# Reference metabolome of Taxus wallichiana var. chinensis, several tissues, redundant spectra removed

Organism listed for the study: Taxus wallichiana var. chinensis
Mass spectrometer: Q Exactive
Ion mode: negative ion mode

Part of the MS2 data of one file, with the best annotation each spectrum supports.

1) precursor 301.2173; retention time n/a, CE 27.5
[59.014,11](C2H3O2-) [83.050,1](C5H7O-) [151.004,6] [179.000,1] [203.181,1](C15H23- (loss of C5H6O2)) [209.118,5] [229.196,1](C17H25- (loss of C3H4O2)) [257.228,15](C19H29- (loss of CO2)) [271.950,1] [301.217,100](C20H29O2- precursor)
Annotation: The ion is C20H29O2-. Class: Fatty Acyls.

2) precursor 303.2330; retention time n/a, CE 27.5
[59.014,6](C2H3O2-) [83.050,2](C5H7O-) [98.128,1] [123.082,11](C8H11O-) [241.160,1](C17H21O- (loss of C3H10O)) [243.175,13](C17H23O- (loss of C3H8O)) [259.207,23](C18H27O- (loss of C2H4O)) [259.238,1] [293.976,1] [303.233,100](C20H31O2- precursor)
Annotation: The ion is C20H31O2-.

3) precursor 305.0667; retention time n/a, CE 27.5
[74.025,14] [109.029,15](C6H5O2-) [125.024,100](C6H5O3-) [137.024,22](C7H5O3-) [161.025,27](C9H5O3-) [164.012,9] [165.019,10](C8H5O4-) [167.035,10](C8H7O4-) [287.057,10](C15H11O6- (loss of H2O)) [305.067,51](C15H13O7- precursor)
Annotation: [M-H]- of C15H14O7. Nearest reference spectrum Epigallocatechin, Oc1cc(O)c2c(c1)OC(c1cc(O)c(O)c(O)c1)C(O)C2; the fit is partial, so an isomer is as likely. Compound class: Phenylpropanoids and polyketides > Flavonoids.
